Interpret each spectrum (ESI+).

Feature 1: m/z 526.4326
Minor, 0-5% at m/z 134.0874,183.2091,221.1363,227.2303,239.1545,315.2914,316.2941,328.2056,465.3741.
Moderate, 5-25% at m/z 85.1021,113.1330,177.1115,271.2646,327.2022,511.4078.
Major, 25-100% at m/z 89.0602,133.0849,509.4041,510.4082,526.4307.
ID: Ion C27H60NO8+, likely [M+NH4]+ of C27H56O8; structure open. Class: Organooxygen compounds. (p = 0.92). Retention 6.7 min.
Chance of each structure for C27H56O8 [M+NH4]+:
- CCCCCCCCCCCCCOCCOCCOCCOCCOCCOCCOCCO: 23%
- CC(C)CCCCCCCCCCOCCOCCOCCOCCOCCOCCOCCO: 16%
- other: 61%
Assigned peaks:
- 113.1330 C8H17+
- 327.2022 C14H31O8+ loss of C13H29N
- 509.4041 C27H57O8+ loss of NH3
- 526.4307 C27H60NO8+ (precursor)

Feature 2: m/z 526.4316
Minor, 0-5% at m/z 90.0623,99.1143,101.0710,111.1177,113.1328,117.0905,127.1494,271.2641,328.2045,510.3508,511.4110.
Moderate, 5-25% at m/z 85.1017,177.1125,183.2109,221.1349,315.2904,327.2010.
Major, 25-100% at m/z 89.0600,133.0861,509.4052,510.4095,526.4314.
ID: Ion C27H60NO8+, likely [M+NH4]+ of C27H56O8; structure open. Class: Organooxygen compounds. (p = 0.92). Retention 6.6 min.
Chance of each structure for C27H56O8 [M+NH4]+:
- CCCCCCCCCCCCCOCCOCCOCCOCCOCCOCCOCCO: 23%
- CC(C)CCCCCCCCCCOCCOCCOCCOCCOCCOCCOCCO: 16%
- other: 61%
Assigned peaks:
- 85.1017 C6H13+
- 183.2109 C13H27+
- 271.2641 C17H35O2+
- 327.2010 C14H31O8+ loss of C13H29N
- 509.4052 C27H57O8+ loss of NH3
- 526.4314 C27H60NO8+ (precursor)

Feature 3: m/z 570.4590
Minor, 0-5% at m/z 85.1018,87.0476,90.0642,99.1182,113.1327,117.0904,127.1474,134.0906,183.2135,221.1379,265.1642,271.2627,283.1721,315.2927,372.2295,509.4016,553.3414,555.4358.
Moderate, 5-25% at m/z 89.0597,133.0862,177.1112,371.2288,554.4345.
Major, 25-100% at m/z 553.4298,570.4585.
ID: Ion C29H64NO9+, likely [M+NH4]+ of C29H60O9; structure open. Class: Organooxygen compounds. (p = 0.97). Retention 6.7 min.
Chance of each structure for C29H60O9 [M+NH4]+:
- CCCCCCCCCCCCCOCCOCCOCCOCCOCCOCCOCCOCCO: 33%
- CC(C)CCCCCCCCCCOCCOCCOCCOCCOCCOCCOCCOCCO: 7%
- other: 60%
Assigned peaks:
- 85.1018 C6H13+
- 89.0597 C4H9O2+
- 133.0862 C6H13O3+
- 177.1112 C8H17O4+
- 221.1379 C10H21O5+
- 265.1642 C12H25O6+
- 271.2627 C17H35O2+
- 371.2288 C16H35O9+ loss of C13H29N
- 553.4298 C29H61O9+ loss of NH3
- 570.4585 C29H64NO9+ (precursor)

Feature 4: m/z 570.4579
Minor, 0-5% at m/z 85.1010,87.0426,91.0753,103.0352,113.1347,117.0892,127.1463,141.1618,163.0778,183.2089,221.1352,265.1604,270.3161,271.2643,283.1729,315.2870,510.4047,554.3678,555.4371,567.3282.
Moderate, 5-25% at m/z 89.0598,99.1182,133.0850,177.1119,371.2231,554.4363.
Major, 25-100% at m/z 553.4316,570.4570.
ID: Ion C29H64NO9+, likely [M+NH4]+ of C29H60O9; structure open. Class: Organooxygen compounds. (p = 0.96). Retention 6.7 min.
Chance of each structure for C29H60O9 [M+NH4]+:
- CCCCCCCCCCCCCOCCOCCOCCOCCOCCOCCOCCOCCO: 33%
- CC(C)CCCCCCCCCCOCCOCCOCCOCCOCCOCCOCCOCCO: 7%
- other: 60%
Assigned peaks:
- 85.1010 C6H13+
- 89.0598 C4H9O2+
- 133.0850 C6H13O3+
- 177.1119 C8H17O4+
- 270.3161 C18H40N+
- 271.2643 C17H35O2+
- 553.4316 C29H61O9+ loss of NH3
- 570.4570 C29H64NO9+ (precursor)

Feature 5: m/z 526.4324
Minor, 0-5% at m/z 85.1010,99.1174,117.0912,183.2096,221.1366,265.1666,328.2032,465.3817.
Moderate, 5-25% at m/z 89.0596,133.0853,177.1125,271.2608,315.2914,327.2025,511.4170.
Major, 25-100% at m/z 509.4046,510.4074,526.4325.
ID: Ion C27H60NO8+, likely [M+NH4]+ of C27H56O8; structure open. Class: Organooxygen compounds. (p = 0.92). Retention 6.8 min.
Chance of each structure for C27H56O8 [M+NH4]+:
- CCCCCCCCCCCCCOCCOCCOCCOCCOCCOCCOCCO: 23%
- CC(C)CCCCCCCCCCOCCOCCOCCOCCOCCOCCOCCO: 16%
- other: 61%
Assigned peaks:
- 183.2096 C13H27+
- 327.2025 C14H31O8+ loss of C13H29N
- 509.4046 C27H57O8+ loss of NH3
- 526.4325 C27H60NO8+ (precursor)

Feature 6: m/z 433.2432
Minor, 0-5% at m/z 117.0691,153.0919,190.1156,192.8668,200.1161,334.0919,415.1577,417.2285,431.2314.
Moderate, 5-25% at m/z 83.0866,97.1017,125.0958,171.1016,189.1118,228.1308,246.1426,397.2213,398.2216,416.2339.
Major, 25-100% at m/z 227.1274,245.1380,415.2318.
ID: Tentative composition C21H37O9+. Retention 4.2 min.
Assigned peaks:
- 97.1017 C7H13+
- 125.0958 C8H13O+
- 171.1016 C9H15O3+
- 189.1118 C9H17O4+
- 227.1274 C12H19O4+
- 245.1380 C12H21O5+ loss of C9H16O4
- 397.2213 C21H33O7+ loss of 2 H2O
- 415.2318 C21H35O8+ loss of H2O

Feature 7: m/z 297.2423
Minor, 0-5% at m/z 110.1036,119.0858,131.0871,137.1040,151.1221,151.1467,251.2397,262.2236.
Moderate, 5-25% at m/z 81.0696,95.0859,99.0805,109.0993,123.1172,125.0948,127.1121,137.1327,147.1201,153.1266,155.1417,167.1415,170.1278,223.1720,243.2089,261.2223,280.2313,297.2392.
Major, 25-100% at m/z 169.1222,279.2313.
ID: The ion is C18H33O3+. (p = 1.00). Retention 6.2 min.
Assigned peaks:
- 81.0696 C6H9+
- 95.0859 C7H11+
- 99.0805 C6H11O+ loss of C12H22O2
- 119.0858 C9H11+ loss of C9H22O3
- 123.1172 C9H15+ loss of C9H18O3
- 127.1121 C8H15O+ loss of C10H18O2
- 137.1327 C10H17+ loss of C8H16O3
- 153.1266 C10H17O+ loss of C8H16O2
- 169.1222 C10H17O2+ loss of C8H16O
- 261.2223 C18H29O+ loss of 2 H2O
- 279.2313 C18H31O2+ loss of H2O
- 297.2392 C18H33O3+ (precursor)

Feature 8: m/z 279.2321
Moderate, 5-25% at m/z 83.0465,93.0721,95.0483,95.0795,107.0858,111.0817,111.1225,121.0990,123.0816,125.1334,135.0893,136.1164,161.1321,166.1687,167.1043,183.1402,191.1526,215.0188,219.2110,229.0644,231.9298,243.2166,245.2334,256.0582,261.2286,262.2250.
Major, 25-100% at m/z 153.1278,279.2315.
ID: The ion is C18H31O2+. (p = 0.94). Retention 6.3 min.
Chance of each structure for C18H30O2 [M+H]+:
- CC(=O)CCC=C(C)CCC=C(C)C1CCC(C)(C)O1: 7%
- 6,10,14-trimethylpentadeca-5,9-diene-2,13-dione, CC(=O)CCC=C(C)CCC=C(C)CCC(=O)C(C)C: 4%
- Hedaol A, CC(C)=CC(=O)C=C(C)CCCC(C)=CCCC(C)O: 4%
- other: 85%
Assigned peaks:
- 95.0483 C6H7O+ loss of C12H24O
- 107.0858 C8H11+ loss of C10H20O2
- 153.1278 C10H17O+ loss of C8H14O
- 161.1321 C12H17+ loss of C6H14O2
- 219.2110 C16H27+ loss of C2H4O2
- 279.2315 C18H31O2+ (precursor)

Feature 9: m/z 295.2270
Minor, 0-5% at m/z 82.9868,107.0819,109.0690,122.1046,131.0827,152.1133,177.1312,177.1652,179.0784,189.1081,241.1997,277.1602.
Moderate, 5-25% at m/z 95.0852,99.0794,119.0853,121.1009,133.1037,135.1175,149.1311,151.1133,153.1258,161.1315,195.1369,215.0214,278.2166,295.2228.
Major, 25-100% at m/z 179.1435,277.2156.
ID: [M+H]+ of C18H30O3. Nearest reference: FA 18:3;O; the fit is partial. Belongs to fatty acid. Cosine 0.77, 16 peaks. Retention 5.9 min.
Assigned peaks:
- 95.0852 C7H11+
- 99.0794 C6H11O+ loss of C12H20O2
- 119.0853 C9H11+ loss of C9H20O3
- 121.1009 C9H13+ loss of C9H18O3
- 135.1175 C10H15+ loss of C8H16O3
- 161.1315 C12H17+ loss of C6H14O3
- 179.1435 C12H19O+ loss of C6H12O2
- 195.1369 C12H19O2+ loss of C6H12O
- 277.2156 C18H29O2+ loss of H2O

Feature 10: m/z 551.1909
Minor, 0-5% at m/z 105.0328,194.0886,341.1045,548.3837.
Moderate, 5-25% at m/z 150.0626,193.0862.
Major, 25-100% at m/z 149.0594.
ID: Ion C30H31O10+, likely [M+H]+ of C30H30O10; structure open. Class: Benzene and substituted derivatives. (p = 0.98). Retention 5.9 min.
Chance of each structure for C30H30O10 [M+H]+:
- O=C(OCCOCCOC(=O)c1ccccc1C(=O)OCCOCCOC(=O)c1ccccc1)c1ccccc1 (in silico): 22%
- other: 78%
Assigned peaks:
- 105.0328 C7H5O+
- 149.0594 C9H9O2+
- 193.0862 C11H13O3+

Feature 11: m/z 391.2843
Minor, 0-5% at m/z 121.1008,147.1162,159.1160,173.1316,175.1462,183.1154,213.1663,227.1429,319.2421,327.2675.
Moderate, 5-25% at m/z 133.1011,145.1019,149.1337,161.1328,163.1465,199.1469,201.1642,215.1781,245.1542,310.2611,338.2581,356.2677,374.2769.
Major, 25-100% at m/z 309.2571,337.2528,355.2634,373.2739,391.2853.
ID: [M+H]+ of C24H38O4. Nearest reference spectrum 12-Ketolithocholic acid, CC(CCC(=O)O)C1CCC2C3CCC4CC(O)CCC4(C)C3CC(=O)C12C; the fit is partial, so an isomer is as likely. Compound class: Steroids and steroid derivatives. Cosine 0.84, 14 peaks. Retention 4.9 min.
Assigned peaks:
- 145.1019 C11H13+
- 161.1328 C12H17+
- 199.1469 C15H19+ loss of C9H20O4
- 201.1642 C15H21+ loss of C9H18O4
- 215.1781 C16H23+ loss of C8H16O4
- 245.1542 C16H21O2+ loss of C8H18O2
- 309.2571 C23H33+ loss of CH6O4
- 319.2421 C24H31+ loss of H8O4
- 327.2675 C23H35O+ loss of CH2O2 + H2O
- 337.2528 C24H33O+ loss of 3 H2O
- 355.2634 C24H35O2+ loss of 2 H2O
- 373.2739 C24H37O3+ loss of H2O
- 391.2853 C24H39O4+ (precursor)

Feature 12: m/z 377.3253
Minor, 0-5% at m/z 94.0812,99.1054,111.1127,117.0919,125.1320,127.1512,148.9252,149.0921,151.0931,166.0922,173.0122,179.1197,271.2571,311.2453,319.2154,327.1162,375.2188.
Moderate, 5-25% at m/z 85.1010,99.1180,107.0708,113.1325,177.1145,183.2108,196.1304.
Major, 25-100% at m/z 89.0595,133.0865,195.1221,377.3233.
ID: Ion C21H45O5+, likely [M+H]+ of C21H44O5; structure open. Class: Organooxygen compounds. (p = 0.96). Retention 6.7 min.
Chance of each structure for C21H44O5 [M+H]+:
- 2-[2-[2-(2-tridecoxyethoxy)ethoxy]ethoxy]ethanol, CCCCCCCCCCCCCOCCOCCOCCOCCO: 43%
- 2-[2-[2-[2-(11-methyldodecoxy)ethoxy]ethoxy]ethoxy]ethanol, CC(C)CCCCCCCCCCOCCOCCOCCOCCO: 5%
- other: 52%
Assigned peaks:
- 85.1010 C6H13+
- 107.0708 C4H11O3+
- 113.1325 C8H17+
- 183.2108 C13H27+ loss of C8H18O5
- 195.1221 C8H19O5+ loss of C13H26
- 377.3233 C21H45O5+ (precursor)

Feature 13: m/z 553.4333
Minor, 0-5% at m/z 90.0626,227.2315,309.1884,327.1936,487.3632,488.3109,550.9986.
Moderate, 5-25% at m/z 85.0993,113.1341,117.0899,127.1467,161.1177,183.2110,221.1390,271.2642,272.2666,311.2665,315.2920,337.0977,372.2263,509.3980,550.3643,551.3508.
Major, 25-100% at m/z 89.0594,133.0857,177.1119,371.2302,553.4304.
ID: Ion C29H61O9+, likely [M+H]+ of C29H60O9; structure open. Class: Organooxygen compounds. (p = 0.95). Retention 6.8 min.
Chance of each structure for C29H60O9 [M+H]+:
- CCCCCCCCCCCCCOCCOCCOCCOCCOCCOCCOCCOCCO: 36%
- CC(C)CCCCCCCCCCOCCOCCOCCOCCOCCOCCOCCOCCO: 5%
- other: 59%
Assigned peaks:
- 89.0594 C4H9O2+
- 117.0899 C6H13O2+
- 133.0857 C6H13O3+
- 161.1177 C8H17O3+
- 177.1119 C8H17O4+
- 183.2110 C13H27+
- 221.1390 C10H21O5+
- 271.2642 C17H35O2+
- 487.3632 C27H51O7+ loss of C2H10O2
- 553.4304 C29H61O9+ (precursor)

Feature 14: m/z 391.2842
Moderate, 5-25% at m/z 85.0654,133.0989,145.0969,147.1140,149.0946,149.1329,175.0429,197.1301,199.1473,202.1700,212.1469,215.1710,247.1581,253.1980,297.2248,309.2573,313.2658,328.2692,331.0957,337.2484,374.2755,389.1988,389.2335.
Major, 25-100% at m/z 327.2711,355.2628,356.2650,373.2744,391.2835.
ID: The ion is C24H39O4+. Class: Steroids and steroid derivatives. (p = 1.00). Retention 4.8 min.
Chance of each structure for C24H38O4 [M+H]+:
- 3a,7k-chenodeoxy-cholic-acid, CC(CCC(=O)O)C1CCC2C3C(=O)CC4CC(O)CCC4(C)C3CCC12C: 21%
- CC(CCC(=O)O)C1CCC2C3CC(=O)C4CC(O)CCC4(C)C3CCC12C: 8%
- 3beta-Hydroxy-11-oxo-5beta-cholan-24-oic Acid, CC(CCC(=O)O)C1CCC2C3CCC4CC(O)CCC4(C)C3C(=O)CC12C: 8%
- 12-Ketolithocholic acid, CC(CCC(=O)O)C1CCC2C3CCC4CC(O)CCC4(C)C3CC(=O)C12C: 6%
- other: 57%
Assigned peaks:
- 85.0654 C5H9O+
- 149.1329 C11H17+
- 199.1473 C15H19+ loss of C9H20O4
- 309.2573 C23H33+ loss of CH6O4
- 355.2628 C24H35O2+ loss of 2 H2O
- 373.2744 C24H37O3+ loss of H2O
- 391.2835 C24H39O4+ (precursor)

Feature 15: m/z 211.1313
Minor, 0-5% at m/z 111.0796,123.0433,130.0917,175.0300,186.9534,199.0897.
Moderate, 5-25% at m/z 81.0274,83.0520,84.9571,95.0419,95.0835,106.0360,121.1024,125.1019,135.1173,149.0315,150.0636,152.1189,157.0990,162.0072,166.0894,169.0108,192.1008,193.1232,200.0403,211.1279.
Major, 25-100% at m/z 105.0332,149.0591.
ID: Not annotated. Retention 4.3 min.

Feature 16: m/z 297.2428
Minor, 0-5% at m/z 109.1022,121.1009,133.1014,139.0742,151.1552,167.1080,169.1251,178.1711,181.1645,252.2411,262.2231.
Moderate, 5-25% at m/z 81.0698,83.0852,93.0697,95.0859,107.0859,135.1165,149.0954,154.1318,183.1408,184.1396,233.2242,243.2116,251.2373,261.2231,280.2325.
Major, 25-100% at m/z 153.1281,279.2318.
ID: The ion is C18H33O3+. (p = 1.00). Retention 6.3 min.
Assigned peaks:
- 81.0698 C6H9+
- 83.0852 C6H11+
- 93.0697 C7H9+
- 95.0859 C7H11+
- 107.0859 C8H11+ loss of C10H22O3
- 121.1009 C9H13+ loss of C9H20O3
- 133.1014 C10H13+ loss of C8H20O3
- 135.1165 C10H15+ loss of C8H18O3
- 139.0742 C8H11O2+ loss of C10H22O
- 149.0954 C10H13O+ loss of C8H20O2
- 153.1281 C10H17O+ loss of C8H16O2
- 243.2116 C18H27+ loss of 3 H2O
- 251.2373 C17H31O+ loss of CH2O2
- 279.2318 C18H31O2+ loss of H2O

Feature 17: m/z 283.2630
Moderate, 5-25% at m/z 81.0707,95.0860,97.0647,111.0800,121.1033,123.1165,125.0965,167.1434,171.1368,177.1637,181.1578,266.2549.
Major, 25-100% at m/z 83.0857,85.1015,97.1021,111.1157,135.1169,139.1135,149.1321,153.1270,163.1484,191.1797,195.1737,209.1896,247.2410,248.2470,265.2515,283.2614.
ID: The ion is C18H35O2+. (p = 1.00). Retention 6.4 min.
Assigned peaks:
- 81.0707 C6H9+
- 83.0857 C6H11+
- 85.1015 C6H13+ loss of C12H22O2
- 95.0860 C7H11+ loss of C11H24O2
- 97.0647 C6H9O+ loss of C12H26O
- 111.0800 C7H11O+ loss of C11H24O
- 123.1165 C9H15+ loss of C9H20O2
- 125.0965 C8H13O+ loss of C10H22O
- 135.1169 C10H15+ loss of C8H20O2
- 149.1321 C11H17+ loss of C7H18O2
- 153.1270 C10H17O+ loss of C8H18O
- 167.1434 C11H19O+ loss of C7H16O
- 171.1368 C10H19O2+ loss of C8H16
- 181.1578 C12H21O+ loss of C6H14O
- 195.1737 C13H23O+ loss of C5H12O
- 209.1896 C14H25O+ loss of C4H10O
- 247.2410 C18H31+ loss of 2 H2O
- 265.2515 C18H33O+ loss of H2O
- 283.2614 C18H35O2+ (precursor)

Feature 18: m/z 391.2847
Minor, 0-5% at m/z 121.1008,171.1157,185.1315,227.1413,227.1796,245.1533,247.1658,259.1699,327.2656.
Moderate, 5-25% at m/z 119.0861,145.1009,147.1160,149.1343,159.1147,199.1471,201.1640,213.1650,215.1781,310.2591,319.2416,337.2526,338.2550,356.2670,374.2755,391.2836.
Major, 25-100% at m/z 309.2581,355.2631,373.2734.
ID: Level 3: C24H38O4 | [M+H]+ | 12-Ketolithocholic acid or isomer | CC(CCC(=O)O)C1CCC2C3CCC4CC(O)CCC4(C)C3CC(=O)C12C. Belongs to Steroids and steroid derivatives. Retention 4.9 min.
Assigned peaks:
- 119.0861 C9H11+
- 121.1008 C9H13+
- 145.1009 C11H13+
- 147.1160 C11H15+
- 171.1157 C13H15+
- 185.1315 C14H17+
- 199.1471 C15H19+ loss of C9H20O4
- 201.1640 C15H21+ loss of C9H18O4
- 215.1781 C16H23+ loss of C8H16O4
- 227.1796 C17H23+ loss of C7H16O4
- 245.1533 C16H21O2+ loss of C8H18O2
- 259.1699 C17H23O2+ loss of C7H16O2
- 309.2581 C23H33+ loss of CH6O4
- 319.2416 C24H31+ loss of H8O4
- 337.2526 C24H33O+ loss of 3 H2O
- 355.2631 C24H35O2+ loss of 2 H2O
- 373.2734 C24H37O3+ loss of H2O
- 391.2836 C24H39O4+ (precursor)

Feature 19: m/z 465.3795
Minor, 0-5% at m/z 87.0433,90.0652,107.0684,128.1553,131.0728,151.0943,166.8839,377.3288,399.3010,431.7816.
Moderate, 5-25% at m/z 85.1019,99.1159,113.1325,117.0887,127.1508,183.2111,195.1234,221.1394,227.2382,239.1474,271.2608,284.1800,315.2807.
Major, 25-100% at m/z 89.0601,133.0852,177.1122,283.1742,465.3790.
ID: Ion C25H53O7+, likely [M+H]+ of C25H52O7; structure open. (p = 0.97). Retention 6.7 min.
Chance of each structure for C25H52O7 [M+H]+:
- CCCCCCCCCCCCCOCCOCCOCCOCCOCCOCCO: 34%
- CC(C)CCCCCCCCCCOCCOCCOCCOCCOCCOCCO: 13%
- other: 53%
Assigned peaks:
- 85.1019 C6H13+
- 87.0433 C4H7O2+
- 99.1159 C7H15+
- 113.1325 C8H17+
- 183.2111 C13H27+
- 195.1234 C8H19O5+
- 239.1474 C10H23O6+
- 283.1742 C12H27O7+ loss of C13H26
- 465.3790 C25H53O7+ (precursor)

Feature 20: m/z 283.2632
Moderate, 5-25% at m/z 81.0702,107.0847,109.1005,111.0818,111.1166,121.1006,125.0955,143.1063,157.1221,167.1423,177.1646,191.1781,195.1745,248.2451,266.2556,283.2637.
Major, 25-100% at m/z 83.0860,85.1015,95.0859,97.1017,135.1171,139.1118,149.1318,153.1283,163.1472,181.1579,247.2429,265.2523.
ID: The ion is C18H35O2+. (p = 1.00). Retention 6.4 min.
Assigned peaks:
- 81.0702 C6H9+
- 83.0860 C6H11+
- 85.1015 C6H13+ loss of C12H22O2
- 95.0859 C7H11+ loss of C11H24O2
- 97.1017 C7H13+ loss of C11H22O2
- 107.0847 C8H11+ loss of C10H24O2
- 109.1005 C8H13+ loss of C10H22O2
- 111.1166 C8H15+ loss of C10H20O2
- 121.1006 C9H13+ loss of C9H22O2
- 125.0955 C8H13O+ loss of C10H22O
- 135.1171 C10H15+ loss of C8H20O2
- 139.1118 C9H15O+ loss of C9H20O
- 143.1063 C8H15O2+ loss of C10H20
- 149.1318 C11H17+ loss of C7H18O2
- 157.1221 C9H17O2+ loss of C9H18
- 167.1423 C11H19O+ loss of C7H16O
- 181.1579 C12H21O+ loss of C6H14O
- 195.1745 C13H23O+ loss of C5H12O
- 247.2429 C18H31+ loss of 2 H2O
- 265.2523 C18H33O+ loss of H2O
- 283.2637 C18H35O2+ (precursor)

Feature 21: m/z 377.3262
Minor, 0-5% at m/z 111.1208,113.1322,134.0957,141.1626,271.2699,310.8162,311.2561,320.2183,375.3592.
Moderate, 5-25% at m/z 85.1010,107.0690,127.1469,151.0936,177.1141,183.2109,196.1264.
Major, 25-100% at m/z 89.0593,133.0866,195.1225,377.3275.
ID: Ion C21H45O5+, likely [M+H]+ of C21H44O5; structure open. Class: Organooxygen compounds. (p = 0.97). Retention 6.7 min.
Chance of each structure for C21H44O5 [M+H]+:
- 2-[2-[2-(2-tridecoxyethoxy)ethoxy]ethoxy]ethanol, CCCCCCCCCCCCCOCCOCCOCCOCCO: 43%
- 2-[2-[2-[2-(11-methyldodecoxy)ethoxy]ethoxy]ethoxy]ethanol, CC(C)CCCCCCCCCCOCCOCCOCCOCCO: 5%
- other: 52%
Assigned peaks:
- 85.1010 C6H13+
- 113.1322 C8H17+
- 183.2109 C13H27+ loss of C8H18O5
- 195.1225 C8H19O5+ loss of C13H26
- 377.3275 C21H45O5+ (precursor)

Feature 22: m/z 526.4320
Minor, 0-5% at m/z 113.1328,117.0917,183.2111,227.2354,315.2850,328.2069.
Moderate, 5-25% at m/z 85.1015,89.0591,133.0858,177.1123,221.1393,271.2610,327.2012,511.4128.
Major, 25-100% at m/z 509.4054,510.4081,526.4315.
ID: Ion C27H60NO8+, likely [M+NH4]+ of C27H56O8; structure open. Class: Organooxygen compounds. (p = 0.92). Retention 6.7 min.
Chance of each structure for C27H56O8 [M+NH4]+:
- CCCCCCCCCCCCCOCCOCCOCCOCCOCCOCCOCCO: 23%
- CC(C)CCCCCCCCCCOCCOCCOCCOCCOCCOCCOCCO: 16%
- other: 61%
Assigned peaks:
- 85.1015 C6H13+
- 327.2012 C14H31O8+ loss of C13H29N
- 509.4054 C27H57O8+ loss of NH3
- 526.4315 C27H60NO8+ (precursor)

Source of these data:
Source: Homo sapiens
Instrument: maXis
Material: feces
Project: Danone fermentation study
